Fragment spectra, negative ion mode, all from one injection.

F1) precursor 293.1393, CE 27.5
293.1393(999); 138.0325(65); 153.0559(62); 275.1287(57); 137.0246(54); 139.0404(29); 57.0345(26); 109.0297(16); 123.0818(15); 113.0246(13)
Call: Ion formula C16H21O5-; adduct and structure open.
Peaks: 57.0345: C3H5O-; 109.0297: C6H5O2- (C10H16O3 lost); 113.0246: C5H5O3- (C11H16O2 lost); 123.0818: C8H11O- (C8H10O4 lost); 137.0246: C7H5O3- (C9H16O2 lost); 138.0325: C7H6O3-•; 139.0404: C7H7O3- (C9H14O2 lost); 153.0559: C8H9O3- (C8H12O2 lost); 275.1287: C16H19O4- (H2O lost); 293.1393: C16H21O5- (precursor)

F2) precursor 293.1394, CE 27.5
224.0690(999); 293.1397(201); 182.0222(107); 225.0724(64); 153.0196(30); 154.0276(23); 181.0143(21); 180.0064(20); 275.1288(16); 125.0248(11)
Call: Ion formula C16H21O5-; adduct and structure open. Likely class: Organooxygen compounds.
Peaks: 182.0222: C8H6O5-•; 224.0690: C11H12O5-•; 293.1397: C16H21O5- (precursor)

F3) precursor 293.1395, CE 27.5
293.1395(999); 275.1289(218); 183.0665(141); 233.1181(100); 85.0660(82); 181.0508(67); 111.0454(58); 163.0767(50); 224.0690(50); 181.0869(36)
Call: Ion formula C16H21O5-; adduct and structure open.
Peaks: 85.0660: C5H9O-; 111.0454: C6H7O2- (C10H14O3 lost); 163.0767: C10H11O2- (C6H10O3 lost); 181.0508: C9H9O4- (C7H12O lost); 181.0869: C10H13O3- (C6H8O2 lost); 183.0665: C9H11O4- (C7H10O lost); 224.0690: C11H12O5-•; 233.1181: C14H17O3- (C2H4O2 lost); 275.1289: C16H19O4- (H2O lost); 293.1395: C16H21O5- (precursor)

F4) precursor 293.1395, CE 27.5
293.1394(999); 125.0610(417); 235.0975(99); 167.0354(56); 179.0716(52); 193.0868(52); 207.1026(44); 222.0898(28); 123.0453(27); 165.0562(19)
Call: Ion formula C16H21O5-; adduct and structure open.
Peaks: 123.0453: C7H7O2- (C9H14O3 lost); 125.0610: C7H9O2- (C9H12O3 lost); 165.0562: C9H9O3- (C7H12O2 lost); 167.0354: C8H7O4- (C8H14O lost); 179.0716: C10H11O3- (C6H10O2 lost); 193.0868: C11H13O3- (C5H8O2 lost); 207.1026: C12H15O3- (C4H6O2 lost); 235.0975: C13H15O4- (C3H6O lost); 293.1394: C16H21O5- (precursor)

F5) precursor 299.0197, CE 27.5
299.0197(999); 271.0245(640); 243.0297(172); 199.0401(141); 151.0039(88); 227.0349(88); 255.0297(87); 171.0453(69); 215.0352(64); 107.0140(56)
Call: C15H7O7-; most likely C15H8O7 as [M-H]-. No structure assigned. Likely class: Isoflavonoids.
Peaks: 199.0401: C12H7O3- (C3O4 lost); 215.0352: C12H7O4- (C3O3 lost); 227.0349: C13H7O4- (C2O3 lost); 243.0297: C13H7O5- (C2O2 lost); 299.0197: C15H7O7- (precursor)
Chance of each structure for C15H8O7 [M-H]-: 0.12 O=c1c2c(O)cc(O)cc2oc2oc3cc(O)c(O)cc3c12 (in silico); 0.05 Demethylwedelolactone, O=c1oc2cc(O)cc(O)c2c2oc3cc(O)c(O)cc3c12; 0.04 Isodemethylwedelolactone, O=c1oc2c(O)cc(O)cc2c2oc3cc(O)c(O)cc3c12; 0.79 other

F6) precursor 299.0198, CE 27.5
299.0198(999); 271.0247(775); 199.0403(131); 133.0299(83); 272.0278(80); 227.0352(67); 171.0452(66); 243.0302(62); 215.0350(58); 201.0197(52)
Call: C15H7O7-; most likely C15H8O7 as [M-H]-. No structure assigned. Likely class: Isoflavonoids.
Peaks: 199.0403: C12H7O3- (C3O4 lost); 215.0350: C12H7O4- (C3O3 lost); 227.0352: C13H7O4- (C2O3 lost); 243.0302: C13H7O5- (C2O2 lost); 299.0198: C15H7O7- (precursor)
Chance of each structure for C15H8O7 [M-H]-: 0.12 O=c1c2c(O)cc(O)cc2oc2oc3cc(O)c(O)cc3c12 (in silico); 0.05 Demethylwedelolactone, O=c1oc2cc(O)cc(O)c2c2oc3cc(O)c(O)cc3c12; 0.04 Isodemethylwedelolactone, O=c1oc2c(O)cc(O)cc2c2oc3cc(O)c(O)cc3c12; 0.79 other

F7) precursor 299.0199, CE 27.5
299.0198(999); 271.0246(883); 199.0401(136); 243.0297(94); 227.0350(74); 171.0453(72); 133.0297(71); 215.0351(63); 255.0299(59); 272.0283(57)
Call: C15H7O7-; most likely C15H8O7 as [M-H]-. No structure assigned. Likely class: Isoflavonoids.
Peaks: 199.0401: C12H7O3- (C3O4 lost); 215.0351: C12H7O4- (C3O3 lost); 227.0350: C13H7O4- (C2O3 lost); 243.0297: C13H7O5- (C2O2 lost); 299.0198: C15H7O7- (precursor)
Chance of each structure for C15H8O7 [M-H]-: 0.12 O=c1c2c(O)cc(O)cc2oc2oc3cc(O)c(O)cc3c12 (in silico); 0.05 Demethylwedelolactone, O=c1oc2cc(O)cc(O)c2c2oc3cc(O)c(O)cc3c12; 0.04 Isodemethylwedelolactone, O=c1oc2c(O)cc(O)cc2c2oc3cc(O)c(O)cc3c12; 0.79 other

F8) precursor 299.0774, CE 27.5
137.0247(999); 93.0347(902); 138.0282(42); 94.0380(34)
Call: C13H15O8-; most likely C13H16O8 as [M-H]-. No structure assigned. Likely class: Organooxygen compounds.
Peaks: 93.0347: C6H5O-; 137.0247: C7H5O3- (C6H10O5 lost)
Chance of each structure for C13H16O8 [M-H]-: 0.15 Benzoic acid + 1O, O-Hex, O=C(O)c1ccc(OC2OC(CO)C(O)C(O)C2O)cc1; 0.85 other

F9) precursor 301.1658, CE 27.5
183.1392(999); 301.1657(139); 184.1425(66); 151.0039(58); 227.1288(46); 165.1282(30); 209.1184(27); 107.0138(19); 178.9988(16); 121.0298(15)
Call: C15H25O6-; most likely C15H26O6 as [M-H]-. No structure assigned.
Peaks: 183.1392: C11H19O2- (C4H6O4 lost); 227.1288: C12H19O4- (C3H6O2 lost); 301.1657: C15H25O6- (precursor)

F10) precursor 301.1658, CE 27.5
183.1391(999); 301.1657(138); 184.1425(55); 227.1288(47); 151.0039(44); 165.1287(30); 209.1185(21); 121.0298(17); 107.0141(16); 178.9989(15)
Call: C15H25O6-; most likely C15H26O6 as [M-H]-. No structure assigned.
Peaks: 183.1391: C11H19O2- (C4H6O4 lost); 227.1288: C12H19O4- (C3H6O2 lost); 301.1657: C15H25O6- (precursor)

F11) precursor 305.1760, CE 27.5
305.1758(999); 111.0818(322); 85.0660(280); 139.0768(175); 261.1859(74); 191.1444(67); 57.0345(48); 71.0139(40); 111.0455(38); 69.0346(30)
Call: C18H25O4-; most likely C18H26O4 as [M-H]-. No structure assigned.
Peaks: 57.0345: C3H5O-; 69.0346: C4H5O-; 71.0139: C3H3O2-; 85.0660: C5H9O-; 111.0455: C6H7O2- (C12H18O2 lost); 111.0818: C7H11O- (C11H14O3 lost); 139.0768: C8H11O2- (C10H14O2 lost); 191.1444: C13H19O- (C5H6O3 lost); 261.1859: C17H25O2- (CO2 lost); 305.1758: C18H25O4- (precursor)
Chance of each structure for C18H26O4 [M-H]-: 0.38 CCCC(=O)C=CC1CCC(O)C1CC#CCCCC(=O)O; 0.62 other

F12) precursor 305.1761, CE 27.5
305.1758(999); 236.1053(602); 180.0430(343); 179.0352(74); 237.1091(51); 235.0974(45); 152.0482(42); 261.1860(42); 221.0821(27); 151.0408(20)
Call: C18H25O4-; most likely C18H26O4 as [M-H]-. No structure assigned.
Peaks: 179.0352: C9H7O4- (C9H18 lost); 180.0430: C9H8O4-•; 221.0821: C12H13O4- (C6H12 lost); 235.0974: C13H15O4- (C5H10 lost); 236.1053: C13H16O4-•; 261.1860: C17H25O2- (CO2 lost); 305.1758: C18H25O4- (precursor)

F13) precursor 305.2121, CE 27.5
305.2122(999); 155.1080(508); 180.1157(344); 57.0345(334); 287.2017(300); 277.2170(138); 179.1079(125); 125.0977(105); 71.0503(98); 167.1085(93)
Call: C19H29O3-; most likely C19H30O3 as [M-H]-. No structure assigned.
Peaks: 57.0345: C3H5O-; 71.0503: C4H7O-; 125.0977: C8H13O- (C11H16O2 lost); 155.1080: C9H15O2- (C10H14O lost); 167.1085: C10H15O2- (C9H14O lost); 179.1079: C11H15O2- (C8H14O lost); 180.1157: C11H16O2-•; 277.2170: C18H29O2- (CO lost); 287.2017: C19H27O2- (H2O lost); 305.2122: C19H29O3- (precursor)

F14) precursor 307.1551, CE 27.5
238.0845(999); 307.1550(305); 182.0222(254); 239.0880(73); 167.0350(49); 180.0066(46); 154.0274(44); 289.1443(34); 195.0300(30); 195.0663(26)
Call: Ion formula C17H23O5-; adduct and structure open.
Peaks: 167.0350: C8H7O4- (C9H16O lost); 182.0222: C8H6O5-•; 238.0845: C12H14O5-•; 307.1550: C17H23O5- (precursor)

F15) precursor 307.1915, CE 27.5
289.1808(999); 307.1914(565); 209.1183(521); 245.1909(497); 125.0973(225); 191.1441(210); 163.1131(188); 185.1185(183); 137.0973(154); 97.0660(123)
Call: C18H27O4-; most likely C18H28O4 as [M-H]-. No structure assigned.
Peaks: 97.0660: C6H9O-; 125.0973: C8H13O- (C10H14O3 lost); 137.0973: C9H13O- (C9H14O3 lost); 163.1131: C11H15O- (C7H12O3 lost); 185.1185: C10H17O3- (C8H10O lost); 191.1441: C13H19O- (C5H8O3 lost); 209.1183: C12H17O3- (C6H10O lost); 245.1909: C17H25O- (CH2O3 lost); 289.1808: C18H25O3- (H2O lost); 307.1914: C18H27O4- (precursor)

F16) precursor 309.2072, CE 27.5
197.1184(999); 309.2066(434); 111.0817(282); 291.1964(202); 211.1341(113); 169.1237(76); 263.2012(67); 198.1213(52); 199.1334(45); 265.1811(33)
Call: Ion formula C18H29O4-; adduct and structure open.
Peaks: 111.0817: C7H11O- (C11H18O3 lost); 169.1237: C10H17O2- (C8H12O2 lost); 197.1184: C11H17O3- (C7H12O lost); 199.1334: C11H19O3- (C7H10O lost); 211.1341: C12H19O3- (C6H10O lost); 263.2012: C17H27O2- (CH2O2 lost); 291.1964: C18H27O3- (H2O lost); 309.2066: C18H29O4- (precursor)

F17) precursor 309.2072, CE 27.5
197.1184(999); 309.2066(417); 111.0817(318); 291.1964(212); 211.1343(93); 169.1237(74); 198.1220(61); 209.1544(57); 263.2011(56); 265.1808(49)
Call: Ion formula C18H29O4-; adduct and structure open.
Peaks: 111.0817: C7H11O- (C11H18O3 lost); 169.1237: C10H17O2- (C8H12O2 lost); 197.1184: C11H17O3- (C7H12O lost); 209.1544: C13H21O2- (C5H8O2 lost); 211.1343: C12H19O3- (C6H10O lost); 263.2011: C17H27O2- (CH2O2 lost); 265.1808: C16H25O3- (C2H4O lost); 291.1964: C18H27O3- (H2O lost); 309.2066: C18H29O4- (precursor)

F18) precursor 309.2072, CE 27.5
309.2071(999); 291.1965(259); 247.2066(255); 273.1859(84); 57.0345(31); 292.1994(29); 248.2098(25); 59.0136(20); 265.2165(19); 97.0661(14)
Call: Ion formula C18H29O4-; adduct and structure open. Likely class: Fatty Acyls.
Peaks: 57.0345: C3H5O-; 59.0136: C2H3O2-; 97.0661: C6H9O-; 247.2066: C17H27O- (CH2O3 lost); 273.1859: C18H25O2- (2 H2O lost); 291.1965: C18H27O3- (H2O lost); 309.2071: C18H29O4- (precursor)

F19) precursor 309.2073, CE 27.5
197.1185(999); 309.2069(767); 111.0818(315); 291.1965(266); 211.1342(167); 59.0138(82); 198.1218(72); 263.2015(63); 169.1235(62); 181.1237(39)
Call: Ion formula C18H29O4-; adduct and structure open.
Peaks: 59.0138: C2H3O2-; 111.0818: C7H11O- (C11H18O3 lost); 169.1235: C10H17O2- (C8H12O2 lost); 197.1185: C11H17O3- (C7H12O lost); 211.1342: C12H19O3- (C6H10O lost); 263.2015: C17H27O2- (CH2O2 lost); 291.1965: C18H27O3- (H2O lost); 309.2069: C18H29O4- (precursor)

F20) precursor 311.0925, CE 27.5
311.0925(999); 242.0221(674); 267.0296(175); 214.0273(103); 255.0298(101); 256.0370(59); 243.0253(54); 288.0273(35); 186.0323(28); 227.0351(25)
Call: Ion formula C18H15O5-; adduct and structure open.

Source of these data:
Source given for the study: Hypericum longistylum
MS platform: Q Exactive
Data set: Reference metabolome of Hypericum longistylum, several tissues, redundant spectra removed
